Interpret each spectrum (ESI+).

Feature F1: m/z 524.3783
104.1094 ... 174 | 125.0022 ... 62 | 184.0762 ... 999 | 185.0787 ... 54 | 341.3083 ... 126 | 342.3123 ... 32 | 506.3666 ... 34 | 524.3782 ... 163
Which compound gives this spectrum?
The ion is C26H55NO7P+. Likely class: Glycerophospholipids. Confidence 1.00. Observed at 608 s.
Assigned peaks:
  341.3083 C21H41O3+ (loss of C5H14NO4P)
  524.3782 C26H55NO7P+ precursor

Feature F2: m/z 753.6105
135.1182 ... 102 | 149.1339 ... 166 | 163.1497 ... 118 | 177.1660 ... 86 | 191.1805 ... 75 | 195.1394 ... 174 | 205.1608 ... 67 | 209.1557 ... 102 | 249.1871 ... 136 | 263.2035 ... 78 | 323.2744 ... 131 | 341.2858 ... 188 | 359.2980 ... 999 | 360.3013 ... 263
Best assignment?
The ion is C48H81O6+. Likely class: Steroids and steroid derivatives. Confidence 1.00. Observed at 600 s.
Assigned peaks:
  135.1182 C10H15+
  149.1339 C11H17+
  163.1497 C12H19+
  177.1660 C13H21+
  191.1805 C14H23+
  195.1394 C12H19O2+
  205.1608 C14H21O+
  209.1557 C13H21O2+
  249.1871 C16H25O2+
  263.2035 C17H27O2+
  323.2744 C24H35+
  341.2858 C24H37O+
  359.2980 C24H39O2+

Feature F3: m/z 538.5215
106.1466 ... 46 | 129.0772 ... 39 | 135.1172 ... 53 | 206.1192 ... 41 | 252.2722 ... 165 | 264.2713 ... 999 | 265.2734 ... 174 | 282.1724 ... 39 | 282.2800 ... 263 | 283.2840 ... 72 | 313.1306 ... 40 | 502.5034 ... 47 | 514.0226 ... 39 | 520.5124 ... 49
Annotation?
Lipid: Cer 18:1;O2/16:0 (C34H67NO3, [M+H]+). Double-bond positions are not determined. Observed at 931 s.
Assigned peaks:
  135.1172 C10H15+
  252.2722 C17H34N+
  264.2713 C18H34N+
  282.2800 C18H36NO+
  502.5034 C34H64NO+ (loss of 2 H2O)
  520.5124 C34H66NO2+ (loss of H2O)

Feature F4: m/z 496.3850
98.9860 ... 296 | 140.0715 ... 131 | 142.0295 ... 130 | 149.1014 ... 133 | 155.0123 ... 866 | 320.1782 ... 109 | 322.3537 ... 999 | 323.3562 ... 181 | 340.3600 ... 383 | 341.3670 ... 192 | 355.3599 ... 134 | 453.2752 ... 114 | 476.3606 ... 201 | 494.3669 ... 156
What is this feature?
No annotation. Observed at 682 s.

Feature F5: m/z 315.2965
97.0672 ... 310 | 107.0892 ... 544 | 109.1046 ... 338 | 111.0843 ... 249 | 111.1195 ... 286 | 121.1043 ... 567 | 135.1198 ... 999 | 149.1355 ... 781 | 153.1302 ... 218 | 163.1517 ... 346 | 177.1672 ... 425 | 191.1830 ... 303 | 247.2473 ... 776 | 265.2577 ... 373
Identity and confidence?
Unassigned. Observed at 719 s.

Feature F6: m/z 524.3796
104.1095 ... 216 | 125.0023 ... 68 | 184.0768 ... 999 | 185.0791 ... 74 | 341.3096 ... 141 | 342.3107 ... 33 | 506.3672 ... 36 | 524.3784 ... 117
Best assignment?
The ion is C26H55NO7P+. Confidence 1.00. Observed at 609 s.
Assigned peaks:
  184.0768 C12H10NO+
  524.3784 C26H55NO7P+ precursor

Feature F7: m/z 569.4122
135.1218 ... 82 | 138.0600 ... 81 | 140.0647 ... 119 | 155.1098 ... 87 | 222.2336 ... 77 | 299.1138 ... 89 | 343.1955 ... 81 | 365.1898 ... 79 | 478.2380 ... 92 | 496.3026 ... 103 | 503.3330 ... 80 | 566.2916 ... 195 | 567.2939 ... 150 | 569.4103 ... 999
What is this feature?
Unknown. Observed at 682 s.

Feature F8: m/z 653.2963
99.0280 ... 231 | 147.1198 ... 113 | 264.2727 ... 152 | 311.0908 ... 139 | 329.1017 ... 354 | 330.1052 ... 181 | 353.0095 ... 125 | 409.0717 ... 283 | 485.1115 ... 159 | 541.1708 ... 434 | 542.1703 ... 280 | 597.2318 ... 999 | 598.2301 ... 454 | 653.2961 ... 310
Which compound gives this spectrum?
Not annotated. Observed at 780 s.

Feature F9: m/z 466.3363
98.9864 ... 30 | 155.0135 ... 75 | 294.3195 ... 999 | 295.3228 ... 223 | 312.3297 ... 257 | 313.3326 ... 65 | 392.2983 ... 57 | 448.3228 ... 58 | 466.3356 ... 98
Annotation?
Likely formula C23H48NO6P ([M+H]+, ion C23H49NO6P+). Confidence 0.98. Observed at 622 s.
Ranked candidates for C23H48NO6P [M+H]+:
  0.09 CCCCCCCCC=CCCCCCCCCNCCOP(=O)(O)OCC(O)CO (in silico)
  0.91 something else
Assigned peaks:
  294.3195 C20H40N+ (loss of C3H9O6P)
  312.3297 C20H42NO+ (loss of C3H7O5P)
  448.3228 C23H47NO5P+ (loss of H2O)
  466.3356 C23H49NO6P+ precursor

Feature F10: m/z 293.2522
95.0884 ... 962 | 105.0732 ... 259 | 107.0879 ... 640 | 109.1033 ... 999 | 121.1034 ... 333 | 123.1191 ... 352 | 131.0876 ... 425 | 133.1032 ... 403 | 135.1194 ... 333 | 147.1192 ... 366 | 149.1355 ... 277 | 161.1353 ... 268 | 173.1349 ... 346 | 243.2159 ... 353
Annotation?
The ion is C19H33O2+. Confidence 1.00. Observed at 764 s.
Assigned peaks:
  107.0879 C8H11+ (loss of C11H22O2)
  109.1033 C8H13+ (loss of C11H20O2)
  121.1034 C9H13+ (loss of C10H20O2)
  123.1191 C9H15+ (loss of C10H18O2)
  131.0876 C10H11+ (loss of C9H22O2)
  133.1032 C10H13+ (loss of C9H20O2)
  147.1192 C11H15+ (loss of C8H18O2)

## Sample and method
Sample origin: Homo sapiens
Acquired on: maXis
Study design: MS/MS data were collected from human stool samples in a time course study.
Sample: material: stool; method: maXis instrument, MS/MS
Data set: Human Stool Study from Human Stool
Accession: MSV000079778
